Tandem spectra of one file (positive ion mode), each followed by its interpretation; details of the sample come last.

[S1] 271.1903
strong (>30%): 81.070 [C6H9+] 95.086 [C7H11+] 105.070 [C8H9+] 161.132 [C12H17+] 271.190 [C15H27O4+ (precursor)]
medium (5-30%): 79.054 [C6H7+] 83.086 [C6H11+] 93.071 [C7H9+] 97.065 [C6H9O+] 107.085 [C8H11+] 119.086 [C9H11+] 133.101 [C10H13+] 179.143 [C12H19O+ loss of C3H8O3] 252.159
Composition C15H27O4+; not identified further. (p = 1.00). Elutes at 185 s.

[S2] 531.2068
strong (>30%): 369.153 [C16H26NaO8+]
medium (5-30%): 140.070 148.063 166.052 189.092 [C12H13O2+] 203.053 [C6H12NaO6+] 370.156 371.169
weak (<5%): 160.039 277.196 329.087 369.245
C22H36NaO13+; most likely C22H36O13 as [M+Na]+. No structure assigned. (p = 0.96). Elutes at 128 s.

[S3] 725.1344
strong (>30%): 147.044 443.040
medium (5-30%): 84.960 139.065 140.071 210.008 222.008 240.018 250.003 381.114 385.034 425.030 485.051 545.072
No confident match or formula. Elutes at 104 s.

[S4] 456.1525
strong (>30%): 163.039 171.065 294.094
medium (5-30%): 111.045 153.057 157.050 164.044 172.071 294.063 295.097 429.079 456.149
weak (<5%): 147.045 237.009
Unassigned. Elutes at 63 s.

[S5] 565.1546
strong (>30%): 177.033 295.060 [C17H11O5+] 307.059 [C18H11O5+] 349.072 361.069 379.080 391.081 409.092 481.113 [C25H21O10+ loss of CH8O4] 493.113 [C26H21O10+ loss of H8O4] 511.123 [C26H23O11+ loss of 3 H2O] 529.134 [C26H25O12+ loss of 2 H2O]
medium (5-30%): 287.056 [C15H11O6+] 337.071 [C19H13O6+]
[M+H]+ of C26H28O14: O=c1cc(-c2ccc(O)cc2)oc2c(C3OC(CO)C(O)C(O)C3O)c(O)c(C3OC(CO)C(O)C3O)c(O)c12, or an isomer much like it. (p = 0.91). Elutes at 158 s.
Ranked candidates for C26H28O14 [M+H]+: Schaftoside, O=c1cc(-c2ccc(O)cc2)oc2c(C3OCC(O)C(O)C3O)c(O)c(C3OC(CO)C(O)C(O)C3O)c(O)c12 (9%) | Isoschaftoside, O=c1cc(-c2ccc(O)cc2)oc2c(C3OC(CO)C(O)C(O)C3O)c(O)c(C3OCC(O)C(O)C3O)c(O)c12 (8%) | O=c1cc(-c2ccc(O)cc2)oc2c(C3OC(CO)C(O)C(O)C3O)c(O)c(C3OC(CO)C(O)C3O)c(O)c12 (4%) | other (79%)

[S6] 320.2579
strong (>30%): 155.109 166.086 [C9H12NO2+]
medium (5-30%): 86.097 [C5H12N+] 95.086 [C7H11+] 97.066 [C6H9O+] 105.070 [C8H9+] 113.096 [C7H13O+] 133.103 134.096 [C9H12N+] 145.103 147.119 159.119 175.114 302.253
C20H34NO2+; most likely C20H33NO2 as [M+H]+. No structure assigned. (p = 0.95). Elutes at 189 s.

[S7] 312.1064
strong (>30%): 150.055 [C8H8NO2+]
medium (5-30%): 85.029 [C4H5O2+] 97.028 [C5H5O2+] 127.039 [C6H7O3+] 151.059
weak (<5%): 81.034 109.028 122.060 [C7H8NO+] 145.050 148.039 162.055 174.055
Ion formula probably C14H18NO7+. Another ion of the same compound would help confirm this. (p = 0.63). Elutes at 34 s.

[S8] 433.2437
strong (>30%): 81.070 [C6H9+] 85.029 [C4H5O2+] 91.039 [C3H7O3+] 95.086 [C7H11+] 97.028 [C5H5O2+] 119.086 [C9H11+] 127.039 [C6H7O3+] 133.101 [C10H13+] 161.132 [C12H17+] 179.143 [C12H19O+] 271.190 [C15H27O4+]
medium (5-30%): 105.071 253.180 [C15H25O3+] 272.193
Composition C21H37O9+; not identified further. Another ion of the same compound would help confirm this. (p = 0.96). Elutes at 184 s.

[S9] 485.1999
strong (>30%): 485.199 [C21H34NaO11+ (precursor)]
medium (5-30%): 323.146 [C15H24NaO6+]
weak (<5%): 130.086 203.053 [C6H12NaO6+] 212.114 249.110 [C12H18NaO4+] 259.078 [C9H16NaO7+] 274.133 324.151
C21H34NaO11+; most likely C21H34O11 as [M+Na]+. No structure assigned. (p = 0.98). Elutes at 162 s.

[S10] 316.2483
strong (>30%): 130.123 [C7H16NO+]
medium (5-30%): 131.126 316.248 [C17H34NO4+ (precursor)]
weak (<5%): 75.064 85.029 180.141 298.242
Composition C17H34NO4+; not identified further. (p = 1.00). Elutes at 178 s.

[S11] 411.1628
strong (>30%): 203.053 [C6H12NaO6+] 251.089 [C11H16NaO5+] 411.164 [C18H28NaO9+ (precursor)]
medium (5-30%): 158.999 185.043 [C6H10NaO5+] 221.015 231.103 239.023 249.111 [C12H18NaO4+] 279.023 287.027 295.165
weak (<5%): 147.045 177.056
C18H28NaO9+; most likely C18H28O9 as [M+Na]+. No structure assigned. (p = 0.96). Elutes at 108 s.
Ranked candidates for C18H28O9 [M+Na]+: CC=CC(CC1C(=O)CCC1CC(=O)O)OC1OC(CO)C(O)C(O)C1O (8%) | beta-Glucopyranosyl-11-hydroxyjasmonic acid, CC(C=CCC1C(=O)CCC1CC(=O)O)OC1OC(CO)C(O)C(O)C1O (4%) | other (88%)

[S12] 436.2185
strong (>30%): 85.029 [C4H5O2+] 93.070 [C7H9+] 97.028 [C5H5O2+] 105.018 107.086 [C8H11+] 127.039 [C6H7O3+] 135.117 [C10H15+] 145.050 [C6H9O4+]
medium (5-30%): 81.034 [C5H5O+] 81.071 [C6H9+] 87.008 95.086 [C7H11+] 109.029 231.050 [C9H11O7+]
Level 3: related to the [M+NH4]+ ion of 2-(hydroxymethyl)-6-[4-(hydroxymethyl)-1-propan-2-ylcyclohex-3-en-1-yl]oxyoxane-3,4,5-triol, CC(C)C1(OC2OC(CO)C(O)C(O)C2O)CC=C(CO)CC1, with +C3H2O3 (+86.0004 Da). (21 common, 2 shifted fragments) Formula C19H30O10, [M+NH4]+. The link is tentative. Elutes at 152 s.

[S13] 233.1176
strong (>30%): 145.101 [C11H13+ loss of C3H4O3] 163.112 [C11H15O+ loss of C3H2O2] 173.096 [C12H13O+ loss of C2H4O2]
medium (5-30%): 84.960 105.070 [C8H9+] 107.049 [C7H7O+] 121.065 [C8H9O+] 164.115 166.050 174.100 187.112 [C13H15O+ loss of CH2O2] 210.951 215.107 [C14H15O2+ loss of H2O] 233.117 [C14H17O3+ (precursor)]
Composition C14H17O3+; not identified further. (p = 1.00). Elutes at 157 s.

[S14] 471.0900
strong (>30%): 471.090 [C21H20NaO11+ (precursor)]
medium (5-30%): 185.042 [C6H10NaO5+] 308.029 [C15H9NaO6+•] 309.036 [C15H10NaO6+]
weak (<5%): 186.048 307.995 309.002 310.039
Composition C21H20NaO11+; not identified further. Likely class: Flavonoids. (p = 0.99). Elutes at 164 s.

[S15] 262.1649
strong (>30%): 114.055 [C5H8NO2+] 188.092 [C8H14NO4+ loss of C4H10O] 206.102 [C8H16NO5+ loss of C4H8] 232.154 [C11H22NO4+ loss of CH2O] 262.165 [C12H24NO5+ (precursor)]
medium (5-30%): 116.072 117.038 158.082 [C7H12NO3+] 176.092 [C7H14NO4+ loss of C5H10O] 189.098 207.106 214.147 216.124 [C10H18NO4+ loss of C2H6O] 244.154 [C12H22NO4+ loss of H2O]
Ion C12H24NO5+; neutral C12H23NO5, RDBE 2; structure open. Elutes at 36 s.

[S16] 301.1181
strong (>30%): 241.097 [C14H13N2O2+ loss of C2H4O2] 255.113 [C15H15N2O2+ loss of CH2O2] 283.108 [C16H15N2O3+ loss of H2O]
medium (5-30%): 81.071 [C6H9+] 227.123 240.093 242.105 [C14H14N2O2+•] 242.213 256.099 256.120 [C15H16N2O2+•] 284.115 [C16H16N2O3+•] 301.120 [C16H17N2O4+ (precursor)]
weak (<5%): 95.086 [C7H11+] 137.061
C16H17N2O4+; most likely C16H16N2O4 as [M+H]+. No structure assigned. (p = 0.81). Elutes at 185 s.
Ranked candidates for C16H16N2O4 [M+H]+: C=CC1=C(C)C(=CC2=C(C)C(=CCC(=O)O)C(=O)N2)NC1=O (in silico) (5%) | C=CC1=C(C)C(=O)NC1=CC1=C(C)C(=CCC(=O)O)C(=O)N1 (in silico) (5%) | other (90%)

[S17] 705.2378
strong (>30%): 705.238 [C32H42NaO16+ (precursor)]
medium (5-30%): 365.157 [C17H26NaO7+] 543.186
weak (<5%): 185.044 [C8H9O5+] 309.100 331.032 [C12H11O11+] 361.045 419.139 [C14H27O14+] 544.199
C32H42NaO16+; most likely C32H42O16 as [M+Na]+. No structure assigned. (p = 0.95). Elutes at 130 s.

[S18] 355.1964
strong (>30%): 117.091 [C6H13O2+] 151.076 [C9H11O2+] 163.039 [C9H7O3+] 179.109 193.144 [C9H21O4+] 338.050
medium (5-30%): 85.029 [C4H5O2+] 145.030 147.046 157.078 175.088 175.135 194.047 220.028
C15H31O9+; most likely C15H30O9 as [M+H]+. No structure assigned. (p = 0.95). Elutes at 97 s.

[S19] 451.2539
strong (>30%): 271.190 [C15H27O4+]
medium (5-30%): 81.070 [C6H9+] 83.086 [C6H11+] 93.070 [C7H9+] 95.086 [C7H11+] 97.066 [C6H9O+] 105.070 [C8H9+] 119.086 [C9H11+] 133.101 [C10H13+] 161.133 [C12H17+] 179.143 [C12H19O+] 253.184 272.193
weak (<5%): 135.119
C21H39O10+; most likely C21H38O10 as [M+H]+. No structure assigned. (p = 0.98). Elutes at 184 s.

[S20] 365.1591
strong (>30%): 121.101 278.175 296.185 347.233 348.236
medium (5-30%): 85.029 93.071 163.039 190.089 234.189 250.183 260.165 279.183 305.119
No annotation. Elutes at 135 s.

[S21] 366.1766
strong (>30%): 85.029 [C4H5O2+] 87.008 [C3H3O3+] 97.029 [C5H5O2+] 105.018 [C3H5O4+] 127.039 [C6H7O3+] 145.050 [C6H9O4+]
medium (5-30%): 81.034 [C5H5O+] 99.044 [C5H7O2+] 109.029 [C6H5O2+] 159.029 [C6H7O5+] 231.050 295.122
weak (<5%): 108.045 147.031
C15H28NO9+; most likely C15H24O9 as [M+NH4]+. No structure assigned. (p = 0.99). Elutes at 163 s.
Ranked candidates for C15H24O9 [M+NH4]+: CCC=CCCOC1OC(COC(=O)CC(=O)O)C(O)C(O)C1O (43%) | other (57%)

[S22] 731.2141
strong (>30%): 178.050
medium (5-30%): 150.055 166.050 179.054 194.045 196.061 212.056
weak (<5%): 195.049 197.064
Unassigned. Elutes at 119 s.

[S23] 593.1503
strong (>30%): 85.029 [C4H5O2+] 341.066 [C18H13O7+] 357.061 [C18H13O8+]
medium (5-30%): 299.054 [C16H11O6+] 311.055 [C17H11O6+] 313.070 [C17H13O6+] 329.065 [C17H13O7+] 339.050 [C18H11O7+] 342.069 358.064 359.075 [C18H15O8+] 395.076 [C21H15O8+] 413.087 [C21H17O9+] 431.097 [C21H19O10+]
C27H29O15+; most likely C27H28O15 as [M+H]+. No structure assigned. (p = 0.97). Elutes at 179 s.

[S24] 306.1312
strong (>30%): 143.032 [C4H8NaO4+] 186.089 [C10H13NNaO+]
medium (5-30%): 84.082 [C5H10N+] 88.113 [C5H14N+] 144.080 [C10H10N+] 158.999 187.095 215.142 267.006 270.114 272.149 285.017 290.165 306.131 [C14H21NNaO5+ (precursor)]
C14H21NNaO5+; most likely C14H21NO5 as [M+Na]+. No structure assigned. (p = 0.98). Elutes at 57 s.
Ranked candidates for C14H21NO5 [M+Na]+: 3,4,5,6-tetrahydroxy-2-(2-phenylethylamino)hexanal, O=CC(NCCc1ccccc1)C(O)C(O)C(O)CO (18%) | other (82%)

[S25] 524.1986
strong (>30%): 123.044 [C7H7O2+] 165.055 [C9H9O3+]
medium (5-30%): 85.029 [C4H5O2+] 145.051 166.060 183.066 [C9H11O4+]
weak (<5%): 97.029 [C5H5O2+] 124.049 127.040 140.069 174.183 260.179 488.815 517.381
C21H34NO14+; most likely C21H30O14 as [M+NH4]+. No structure assigned. (p = 0.99). Elutes at 70 s.
Ranked candidates for C21H30O14 [M+NH4]+: Perseitol Heptaacetate, CC(=O)OCC(OC(C)=O)C(OC(C)=O)C(OC(C)=O)C(OC(C)=O)C(COC(C)=O)OC(C)=O (14%) | other (86%)

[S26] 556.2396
strong (>30%): 119.049 [C8H7O+] 137.060 [C8H9O2+] 151.076 [C9H11O2+] 161.060 [C10H9O2+] 175.076 [C11H11O2+] 179.071 [C10H11O3+]
medium (5-30%): 85.029 [C4H5O2+] 123.117 [C9H15+] 145.049 [C6H9O4+] 147.046 163.076 [C10H11O2+] 179.182 205.086 [C12H13O3+] 309.111
Composition C26H38NO12+; not identified further. (p = 1.00). Elutes at 135 s.

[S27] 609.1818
strong (>30%): 299.054 315.049 339.086 [C19H15O6+] 367.081 [C20H15O7+] 395.076 413.087 [C21H17O9+]
medium (5-30%): 85.029 329.065 [C17H13O7+] 396.080 409.092 414.090 427.102 431.097 [C21H19O10+] 445.113 [C22H21O10+]
Formula C28H32O15, ion [M+H]+. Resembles Diosmin (COc1ccc(-c2cc(=O)c3c(O)cc(OC4OC(COC5OC(C)C(O)C(O)C5O)C(O)C(O)C4O)cc3o2)cc1O) but not peak for peak; possibly an isomer. Elutes at 180 s.

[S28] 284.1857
strong (>30%): 252.160 [C14H22NO3+ loss of CH4O] 266.175 [C15H24NO3+ loss of H2O] 284.186 [C15H26NO4+ (precursor)]
medium (5-30%): 81.071 [C6H9+] 93.071 [C7H9+] 95.086 [C7H11+] 105.071 107.086 [C8H11+] 109.102 [C8H13+] 181.124 197.015 243.093 266.148 267.181
Composition C15H26NO4+; not identified further. (p = 1.00). Elutes at 192 s.

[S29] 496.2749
strong (>30%): 81.070 [C6H9+] 85.028 [C4H5O2+] 137.133 [C10H17+] 145.050 [C6H9O4+] 395.165
medium (5-30%): 95.086 [C7H11+] 97.029 127.041 192.068 306.120 [C12H20NO8+] 320.154 334.116 352.122 423.160
C22H42NO11+; most likely C22H38O11 as [M+NH4]+. No structure assigned. (p = 0.98). Elutes at 179 s.

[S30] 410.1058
strong (>30%): 248.053 [C10H11NNaO5+] 410.106 [C16H21NNaO10+ (precursor)]
medium (5-30%): 185.042 [C6H10NaO5+] 249.110 [C12H18NaO4+] 266.983
weak (<5%): 203.053 [C6H12NaO6+] 230.046 249.056 267.989 290.987 308.992 345.000 393.022 394.023
C16H21NNaO10+; most likely C16H21NO10 as [M+Na]+. No structure assigned. (p = 0.93). Elutes at 117 s.
Ranked candidates for C16H21NO10 [M+Na]+: COc1ccc2c(c1OC)OC(OC1OC(CO)C(O)C(O)C1O)C(=O)N2 (42%) | CON1C(=O)C(OC2OC(CO)C(O)C(O)C2O)Oc2cc(CO)ccc21 (3%) | other (55%)

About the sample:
Sample origin: Zea mays
Mass spectrometer: Q-Exactive
Study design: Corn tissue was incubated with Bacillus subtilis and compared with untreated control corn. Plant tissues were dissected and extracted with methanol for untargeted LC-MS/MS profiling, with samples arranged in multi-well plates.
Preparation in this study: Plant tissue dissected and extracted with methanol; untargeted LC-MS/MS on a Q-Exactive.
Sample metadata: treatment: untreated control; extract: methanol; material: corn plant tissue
Study: Corn-Bacillus Interaction V
